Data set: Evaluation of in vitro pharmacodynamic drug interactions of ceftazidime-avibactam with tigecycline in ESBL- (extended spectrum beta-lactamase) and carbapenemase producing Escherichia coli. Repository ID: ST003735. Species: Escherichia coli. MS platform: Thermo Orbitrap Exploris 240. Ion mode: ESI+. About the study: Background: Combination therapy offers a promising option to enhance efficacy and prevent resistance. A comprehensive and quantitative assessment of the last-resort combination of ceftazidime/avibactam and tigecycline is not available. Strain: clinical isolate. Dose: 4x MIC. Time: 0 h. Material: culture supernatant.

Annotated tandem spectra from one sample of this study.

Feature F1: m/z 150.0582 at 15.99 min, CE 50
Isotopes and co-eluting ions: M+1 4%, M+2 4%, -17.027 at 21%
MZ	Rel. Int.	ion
56.0494	1.000	C3H6N+ (C2H6O2S lost)
61.0106	0.646	C2H5S+ (C3H7NO2 lost)
67.9310	0.036
74.0243	0.046	C2H4NO2+ (C3H8S lost)
74.0600	0.053	C3H8NO+ (C2H4OS lost)
87.0264	0.076	C4H7S+ (CH5NO2 lost)
102.0555	0.122	C4H8NO2+ (CH4S lost)
104.0529	0.363	C4H10NS+ (CH2O2 lost)
124.1040	0.036
133.0314	0.231	C5H9O2S+ (NH3 lost)
Interpretation: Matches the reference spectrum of Methionine. Formula C5H11NO2S, ion [M+H]+, structure CSCCC(N)C(=O)O.

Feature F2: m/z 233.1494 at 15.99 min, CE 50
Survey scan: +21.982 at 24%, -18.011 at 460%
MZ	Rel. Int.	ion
56.0496	0.163	C3H6N+ (C7H15NO4 lost)
74.0600	1.000	C3H8NO+ (C7H13NO3 lost)
86.0963	0.737	C5H12N+ (C5H9NO4 lost)
210.1656	0.139
Interpretation: Ion C10H21N2O4+, likely [M+H]+ of C10H20N2O4; structure open. Class: Carboxylic acids and derivatives.
Candidates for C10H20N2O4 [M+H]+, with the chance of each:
- 11% Threonylleucine, CC(C)CC(NC(=O)C(N)C(C)O)C(=O)O
- 5% Thr-Ile, CCC(C)C(NC(=O)C(N)C(C)O)C(=O)O
- 84% not listed

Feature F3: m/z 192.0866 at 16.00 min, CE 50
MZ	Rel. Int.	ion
57.0334	0.376	C3H5O+ (C4H9NO4 lost)
59.9930	0.366
70.0653	0.830	C4H8N+ (C3H6O5 lost)
73.0383	0.333
146.0814	1.000	C6H12NO3+ (CH2O2 lost)
146.0980	0.388
182.9593	0.405
Interpretation: Composition C7H14NO5+; not identified further. Class: Carboxylic acids and derivatives.
Candidates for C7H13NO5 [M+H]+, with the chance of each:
- 16% 3,4,5-trihydroxy-1-(2-hydroxyethyl)piperidin-2-one, O=C1C(O)C(O)C(O)CN1CCO
- 5% 2-[carboxymethyl(2-hydroxypropyl)amino]acetic acid, CC(O)CN(CC(=O)O)CC(=O)O
- 79% not listed

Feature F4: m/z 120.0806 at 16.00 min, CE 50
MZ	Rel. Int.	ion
42.0337	0.017
51.0276	0.011
56.0494	0.266	C3H6N+ (C5H4 lost)
57.0333	0.025
74.0600	0.328
77.0386	0.032	C6H5+ (C2H5N lost)
80.0502	0.012
84.0441	0.022
91.0545	0.063	C7H7+ (CH3N lost)
93.0699	0.106	C7H9+ (HCN lost)
95.0492	0.018
102.0546	0.056
103.0542	0.559	C8H7+ (NH3 lost)
120.0807	1.000	C8H10N+ (precursor)
Interpretation: Composition C8H10N+; not identified further. Possibly formed in the source.

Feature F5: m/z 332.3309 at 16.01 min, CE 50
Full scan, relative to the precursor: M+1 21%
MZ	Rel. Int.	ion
56.9880	0.028
58.0650	0.407	C3H8N+
69.0643	0.027
91.0542	1.000	C7H7+
222.0464	0.026
240.2689	0.250	C16H34N+ (C7H8 lost)
278.0632	0.025
332.3317	0.312	C23H42N+ (precursor)
Interpretation: Composition C23H42N+; not identified further. Class: Benzene and substituted derivatives.

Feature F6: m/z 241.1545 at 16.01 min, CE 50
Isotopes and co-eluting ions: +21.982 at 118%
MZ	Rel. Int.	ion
58.0501	0.353
70.0651	0.757	C4H8N+ (C8H13NO3 lost)
72.0808	0.679	C4H10N+ (C8H11NO3 lost)
82.0651	1.000	C5H8N+ (C7H13NO3 lost)
86.0959	0.504	C5H12N+ (C7H9NO3 lost)
145.1340	0.410	C7H17N2O+ (C5H4O2 lost)
195.1489	0.708	C11H19N2O+ (CH2O2 lost)
202.7647	0.420
Interpretation: Composition C12H21N2O3+; not identified further.

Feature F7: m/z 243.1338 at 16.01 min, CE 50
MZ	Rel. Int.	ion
70.0652	0.262	C4H8N+ (C7H11NO4 lost)
84.0446	0.242	C4H6NO+ (C7H13NO3 lost)
84.0807	0.652	C5H10N+ (C6H9NO4 lost)
86.0963	0.248	C5H12N+ (C6H7NO4 lost)
93.9032	0.099
98.0604	0.362	C5H8NO+ (C6H11NO3 lost)
98.0965	1.000	C6H12N+ (C5H7NO4 lost)
108.1279	0.139
155.0306	0.099
163.0683	0.106
Interpretation: Composition C11H19N2O4+; not identified further.

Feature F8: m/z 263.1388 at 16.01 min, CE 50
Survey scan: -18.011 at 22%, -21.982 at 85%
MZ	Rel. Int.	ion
56.0493	0.034
70.0651	1.000	C4H8N+ (C10H11NO3 lost)
84.0809	0.076	C5H10N+ (C9H9NO3 lost)
86.0964	0.104	C5H12N+ (C9H7NO3 lost)
Interpretation: Ion C14H19N2O3+, likely [M+H]+ of C14H18N2O3; structure open.
Candidates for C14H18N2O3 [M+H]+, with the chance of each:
- 16% Prolylyphenylalanine, O=C(O)C(Cc1ccccc1)NC(=O)C1CCCN1
- 84% not listed

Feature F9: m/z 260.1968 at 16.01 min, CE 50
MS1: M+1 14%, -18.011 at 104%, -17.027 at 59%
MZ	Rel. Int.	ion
56.0494	0.053	C3H6N+
69.0696	0.044	C5H9+ (C7H17N3O3 lost)
77.0897	0.030
84.0444	0.097	C4H6NO+ (C8H20N2O2 lost)
84.0807	1.000	C5H10N+ (C7H16N2O3 lost)
85.0782	0.034
85.0841	0.173
86.0964	0.184	C5H12N+ (C7H14N2O3 lost)
122.1206	0.025
129.1023	0.066	C6H13N2O+ (C6H13NO2 lost)
130.0495	0.033
130.0866	0.041	C6H12NO2+ (C6H14N2O lost)
144.8391	0.027
147.1126	0.038
Interpretation: Ion C12H26N3O3+, likely [M+H]+ of C12H25N3O3; structure open. Class: Carboxylic acids and derivatives.

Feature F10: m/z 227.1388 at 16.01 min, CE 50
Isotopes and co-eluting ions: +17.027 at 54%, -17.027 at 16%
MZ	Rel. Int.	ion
68.0494	0.333	C4H6N+ (C7H13NO3 lost)
70.0655	1.000	C4H8N+ (C7H11NO3 lost)
72.0812	0.376	C4H10N+ (C7H9NO3 lost)
82.0654	0.646	C5H8N+ (C6H11NO3 lost)
153.1388	0.562	C9H17N2+ (C2H2O3 lost)
181.1343	0.479	C10H17N2O+ (CH2O2 lost)
227.1396	0.420	C11H19N2O3+ (precursor)
Interpretation: Ion C11H19N2O3+, likely [M+H]+ of C11H18N2O3; structure open. Class: Carboxylic acids and derivatives.
Candidates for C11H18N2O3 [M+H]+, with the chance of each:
- 12% cyclo(L-Leu-L-4-Hyp), CC(C)CC1NC(=O)C2CC(O)CN2C1=O
- 10% CC(C)CC1NC(=O)C2C(O)CCN2C1=O
- 7% CCC(C)C1NC(=O)C2C(O)CCN2C1=O
- 4% CCC(C)C1NC(=O)C2CCC(O)N2C1=O
- 4% Staphyloamide A, CCC(C)C1NC(=O)C2(O)CCCN2C1=O
- 63% not listed

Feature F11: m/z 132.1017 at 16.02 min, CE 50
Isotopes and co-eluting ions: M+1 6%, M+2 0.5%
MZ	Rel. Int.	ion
41.0386	0.028	C3H5+ (C3H9NO2 lost)
43.0542	0.031	C3H7+ (C3H7NO2 lost)
44.0494	0.108	C2H6N+ (C4H8O2 lost)
56.0496	0.027
57.0334	0.071
58.0288	0.022
58.0652	0.021
68.0495	0.028
69.0699	0.060	C5H9+ (CH5NO2 lost)
84.0446	0.017
86.0600	0.037
86.0964	1.000	C5H12N+ (CH2O2 lost)
132.1020	0.028	C6H14NO2+ (precursor)
Interpretation: C6H13NO2, [M+H]+: Leucine or an isomer (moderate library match). CC(C)CC(N)C(=O)O The spectrum does not separate it from Norleucine (CCCCC(N)C(=O)O). (Organic acids and derivatives > Carboxylic acids and derivatives)

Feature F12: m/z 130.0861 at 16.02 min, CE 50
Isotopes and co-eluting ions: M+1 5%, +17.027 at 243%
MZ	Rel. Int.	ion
56.0494	0.036
67.0543	0.010
70.0649	0.011
84.0443	0.131	C4H6NO+ (C2H6O lost)
84.0807	1.000	C5H10N+ (CH2O2 lost)
130.0861	0.192	C6H12NO2+ (precursor)
Interpretation: Composition C6H12NO2+; not identified further. Class: Carboxylic acids and derivatives.

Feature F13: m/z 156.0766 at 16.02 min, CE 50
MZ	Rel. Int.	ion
60.0563	0.037
83.0601	0.122	C4H7N2+ (C2H3NO2 lost)
93.0447	0.090	C5H5N2+ (CH5NO2 lost)
95.0604	0.041	C5H7N2+ (CH3NO2 lost)
110.0712	1.000	C5H8N3+ (CH2O2 lost)
120.0765	0.034
122.9650	0.038
156.0769	0.082	C6H10N3O2+ (precursor)
Interpretation: Composition C6H10N3O2+; not identified further.

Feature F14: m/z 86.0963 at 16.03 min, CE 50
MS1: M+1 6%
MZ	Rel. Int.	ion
41.0385	0.124	C3H5+ (C2H7N lost)
42.0338	0.021	C2H4N+ (C3H8 lost)
43.0541	0.123	C3H7+ (C2H5N lost)
44.0494	0.440	C2H6N+ (C3H6 lost)
57.0573	0.037
58.0651	0.015
59.0491	0.009
68.0491	0.010
69.0334	0.024
69.0698	0.175	C5H9+ (NH3 lost)
86.0963	1.000	C5H12N+ (precursor)
Interpretation: Composition C5H12N+; not identified further. Possibly formed in the source.

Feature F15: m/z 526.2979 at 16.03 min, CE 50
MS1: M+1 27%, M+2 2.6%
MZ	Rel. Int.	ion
83.0603	0.089	C4H7N2+
84.0807	0.611	C5H10N+
86.0966	0.122	C5H12N+
95.0606	0.043	C5H7N2+
106.8767	0.046
110.0712	1.000	C5H8N3+
129.1022	0.119	C6H13N2O+
129.9416	0.037
178.1344	0.150	C10H16N3+
223.1552	0.153	C11H19N4O+
231.1236	0.516	C12H15N4O+
251.1508	0.103	C12H19N4O2+
266.1610	0.084	C12H20N5O2+
398.2029	0.094	C17H28N5O6+ (C6H12N2O lost)
Interpretation: Ion C23H40N7O7+, likely [M+H]+ of C23H39N7O7; structure open. Class: Polypeptides.
Candidates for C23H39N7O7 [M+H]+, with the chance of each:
- 9% CCC(C)C(NC(=O)C(Cc1cnc[nH]1)NC(=O)C(N)CCCCN)C(=O)NC(CCC(=O)O)C(=O)O (in silico)
- 8% CC(C)CC(NC(=O)C(Cc1cnc[nH]1)NC(=O)C(N)CCCCN)C(=O)NC(CCC(=O)O)C(=O)O (in silico)
- 83% not listed

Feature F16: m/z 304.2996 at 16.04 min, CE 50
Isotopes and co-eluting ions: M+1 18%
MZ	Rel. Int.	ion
58.0650	0.412	C3H8N+
70.0651	0.183	C4H8N+
75.0198	0.038
91.0542	1.000	C7H7+
95.0859	0.045	C7H11+
188.7862	0.045
189.9767	0.036
208.1259	0.049
212.2371	0.286	C14H30N+ (C7H8 lost)
234.1121	0.041
304.3000	0.373	C21H38N+ (precursor)
Interpretation: Composition C21H38N+; not identified further.

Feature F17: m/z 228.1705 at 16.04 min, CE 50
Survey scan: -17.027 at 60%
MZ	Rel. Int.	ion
53.0731	0.117
58.9866	0.136
70.0651	0.241	C4H8N+ (C7H14N2O2 lost)
72.0808	0.378	C4H10N+ (C7H12N2O2 lost)
84.0806	1.000	C5H10N+ (C6H12N2O2 lost)
127.0870	0.242	C6H11N2O+ (C5H11NO lost)
129.1028	0.378	C6H13N2O+ (C5H9NO lost)
138.1272	0.142	C9H16N+ (C2H6N2O2 lost)
211.1438	0.561	C11H19N2O2+ (NH3 lost)
Interpretation: Composition C11H22N3O2+; not identified further.

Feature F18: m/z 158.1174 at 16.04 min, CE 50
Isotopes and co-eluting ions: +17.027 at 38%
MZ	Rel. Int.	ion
44.0493	0.228	C2H6N+ (C6H10O2 lost)
58.0686	0.215
62.8899	0.237
69.0700	0.358	C5H9+ (C3H7NO2 lost)
112.0864	0.240
112.1122	1.000	C7H14N+ (CH2O2 lost)
145.0947	0.219
158.1179	0.400	C8H16NO2+ (precursor)
Interpretation: Composition C8H16NO2+; not identified further. Class: Carboxylic acids and derivatives.

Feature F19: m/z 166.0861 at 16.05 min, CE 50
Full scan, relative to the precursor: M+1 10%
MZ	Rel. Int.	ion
79.0539	0.018	C6H7+ (C3H5NO2 lost)
91.0542	0.013	C7H7+ (C2H5NO2 lost)
93.0699	0.026	C7H9+ (C2H3NO2 lost)
103.0542	0.168	C8H7+ (CH5NO2 lost)
107.0492	0.033	C7H7O+ (C2H5NO lost)
120.0807	1.000	C8H10N+ (CH2O2 lost)
131.0488	0.027	C9H7O+ (H2O + NH3 lost)
166.0857	0.011	C9H12NO2+ (precursor)
Interpretation: C9H11NO2, seen as [M+H]+. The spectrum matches Phenylalanine, NC(Cc1ccccc1)C(=O)O (MSI level 2). Belongs to Carboxylic acids and derivatives.

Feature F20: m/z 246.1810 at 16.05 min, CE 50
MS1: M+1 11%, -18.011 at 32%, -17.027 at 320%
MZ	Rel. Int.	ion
55.0541	0.113	C4H7+ (C7H17N3O3 lost)
72.0807	0.672	C4H10N+ (C7H14N2O3 lost)
84.0806	1.000	C5H10N+ (C6H14N2O3 lost)
86.0964	0.066	C5H12N+ (C6H12N2O3 lost)
93.9477	0.021
129.1022	0.156	C6H13N2O+ (C5H11NO2 lost)
130.0862	0.370	C6H12NO2+ (C5H12N2O lost)
147.1128	0.294	C6H15N2O2+ (C5H9NO lost)
157.1079	0.023
246.1821	0.028	C11H24N3O3+ (precursor)
Interpretation: Ion C11H24N3O3+, likely [M+H]+ of C11H23N3O3; structure open.
Candidates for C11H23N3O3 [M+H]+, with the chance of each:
- 30% Valyllysine, CC(C)C(N)C(=O)NC(CCCCN)C(=O)O
- 70% not listed

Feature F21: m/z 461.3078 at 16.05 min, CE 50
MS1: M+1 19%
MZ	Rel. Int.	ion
57.9958	0.098
84.0806	0.984	C5H10N+
127.9799	0.098
129.1021	1.000	C6H13N2O+
147.1131	0.151	C6H15N2O2+
216.1341	0.154	C9H18N3O3+
246.1828	0.107
315.2032	0.177	C14H27N4O4+ (C6H14N2O2 lost)
411.8506	0.094
Interpretation: Ion C20H41N6O6+, likely [M+H]+ of C20H40N6O6; structure open. Class: Polypeptides.
Candidates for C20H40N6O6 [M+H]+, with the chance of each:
- 19% CC(C)C(NC(=O)C(CCCCN)NC(=O)C(N)CO)C(=O)NC(CCCCN)C(=O)O (in silico)
- 81% not listed

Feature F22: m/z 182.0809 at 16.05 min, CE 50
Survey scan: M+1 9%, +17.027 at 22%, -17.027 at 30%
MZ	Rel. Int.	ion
91.0543	0.653	C7H7+ (C2H5NO3 lost)
109.0755	0.279
119.0490	0.587	C8H7O+ (CH5NO2 lost)
123.0438	0.742	C7H7O2+ (C2H5NO lost)
136.0757	1.000	C8H10NO+ (CH2O2 lost)
165.0551	0.355	C9H9O3+ (NH3 lost)
Interpretation: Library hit: Tyrosine; C9H11NO3; [M+H]+; NC(Cc1ccc(O)cc1)C(=O)O.

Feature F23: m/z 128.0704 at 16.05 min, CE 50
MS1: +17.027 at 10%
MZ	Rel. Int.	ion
55.0542	0.232	C4H7+ (C2H3NO2 lost)
70.0651	0.090	C4H8N+ (C2H2O2 lost)
75.0532	0.046
82.0650	1.000	C5H8N+ (CH2O2 lost)
100.0758	0.122	C5H10NO+ (CO lost)
128.0705	0.315	C6H10NO2+ (precursor)
Interpretation: Composition C6H10NO2+; not identified further.
Candidates, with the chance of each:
- 31% O=C(O)C1=NCCCC1 as [M+H]+
- 7% Isoguvacine, O=C(O)C1=CCNCC1 as [M+H]+
- 4% O=C(O)C1CCC(O)CN1 as [M+H-H2O]+
- 4% 4-Methylene-proline, C=C1CNC(C(=O)O)C1 as [M+H]+
- 54% not listed

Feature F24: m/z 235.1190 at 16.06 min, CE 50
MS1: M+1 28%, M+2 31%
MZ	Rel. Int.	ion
70.0651	0.448	C4H8N+ pyrrolinium (proline/pyrrolidine immonium)
82.0527	0.213
95.0340	0.154
97.8953	0.154
110.0712	1.000	C5H8N3+ histidine immonium
235.1195	0.688	C11H15N4O2+ (precursor)
Interpretation: Best structure, with high confidence: Cyclo(his-pro), O=C1C(Cc2cnc[nH]2)N=C(O)C2CCCN12 (C11H14N4O2, [M+H]+). Class: Carboxylic acids and derivatives.
Candidates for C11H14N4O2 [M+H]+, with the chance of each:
- 96% Cyclo(his-pro), O=C1C(Cc2cnc[nH]2)N=C(O)C2CCCN12
- 4% not listed

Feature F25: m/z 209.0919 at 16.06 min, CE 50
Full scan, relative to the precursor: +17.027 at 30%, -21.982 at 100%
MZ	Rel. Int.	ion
70.0650	1.000	C4H8N+ (C6H5NO3 lost)
84.0443	0.342	C4H6NO+ (C6H7NO2 lost)
84.0806	0.217	C5H10N+ (C5H3NO3 lost)
125.0711	0.137	C6H9N2O+ (C4H4O2 lost)
181.0988	0.219
Interpretation: Composition C10H13N2O3+; not identified further. Class: Carboxylic acids and derivatives.
Candidates, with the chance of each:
- 21% 1,7-diazatricyclo[7.3.0.03,7]dodecane-2,6,8-trione, O=C1C2CCC(=O)N2C(=O)C2CCCN12 as [M+H]+
- 10% Cyclo(Pro-Glu), O=C(O)CCC1NC(=O)C2CCCN2C1=O as [M+H-H2O]+
- 6% PyroGlu-Pro, O=C1CCC(C(=O)N2CCCC2C(=O)O)N1 as [M+H-H2O]+
- 63% not listed

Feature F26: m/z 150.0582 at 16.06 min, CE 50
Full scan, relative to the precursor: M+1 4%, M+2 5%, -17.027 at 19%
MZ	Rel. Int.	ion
56.0494	1.000	C3H6N+ (C2H6O2S lost)
61.0106	0.671	C2H5S+ (C3H7NO2 lost)
74.0604	0.062	C3H8NO+ (C2H4OS lost)
87.0263	0.104	C4H7S+ (CH5NO2 lost)
102.0550	0.113	C4H8NO2+ (CH4S lost)
104.0528	0.400	C4H10NS+ (CH2O2 lost)
133.0318	0.297	C5H9O2S+ (NH3 lost)
Interpretation: [M+H]+, C5H11NO2S, CSCCC(N)C(=O)O, Methionine [level 2]

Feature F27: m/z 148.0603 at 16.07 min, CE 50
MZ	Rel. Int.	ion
44.0496	0.122	C2H6N+ (C3H4O4 lost)
56.0497	0.290	C3H6N+ (C2H4O4 lost)
84.0443	1.000	C4H6NO+ (CH2O2 + H2O lost)
84.0810	0.298
85.0841	0.888
102.0551	0.141	C4H8NO2+ (CH2O2 lost)
128.1296	0.098
130.0506	0.118	C5H8NO3+ (H2O lost)
131.0899	0.126
Interpretation: Composition C5H10NO4+; not identified further. Class: Carboxylic acids and derivatives. Possibly formed in the source.

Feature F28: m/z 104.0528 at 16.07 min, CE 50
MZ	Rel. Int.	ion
56.0494	1.000	C3H6N+ (CH4S lost)
57.0335	0.059
58.0651	0.106	C3H8N+ (CH2S lost)
61.0106	0.524	C2H5S+ (C2H5N lost)
74.0600	0.056
86.0600	0.040
87.0441	0.086
88.9142	0.029
Interpretation: Composition C4H10NS+; not identified further. Possibly formed in the source.

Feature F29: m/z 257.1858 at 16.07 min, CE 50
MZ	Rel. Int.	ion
70.0650	0.347	C4H8N+ (C9H17NO3 lost)
84.0809	0.232	C5H10N+ (C8H15NO3 lost)
98.0600	0.300	C5H8NO+ (C8H17NO2 lost)
98.0964	1.000	C6H12N+ (C7H13NO3 lost)
126.0554	0.095	C6H8NO2+ (C7H17NO lost)
139.0864	0.060	C7H11N2O+ (C6H14O2 lost)
161.1905	0.058
214.2516	0.062
250.2671	0.059
Interpretation: Composition C13H25N2O3+; not identified further.

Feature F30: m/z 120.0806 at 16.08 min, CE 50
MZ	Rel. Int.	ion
42.0337	0.021	C2H4N+ (C6H6 lost)
56.0494	0.252	C3H6N+ (C5H4 lost)
57.0334	0.032
74.0600	0.279
77.0386	0.028	C6H5+ (C2H5N lost)
79.9259	0.011
91.0541	0.057	C7H7+ (CH3N lost)
93.0699	0.090	C7H9+ (HCN lost)
102.0547	0.064
103.0541	0.491	C8H7+ (NH3 lost)
118.0645	0.017
120.0806	1.000	C8H10N+ (precursor)
Interpretation: Composition C8H10N+; not identified further. Possibly formed in the source.
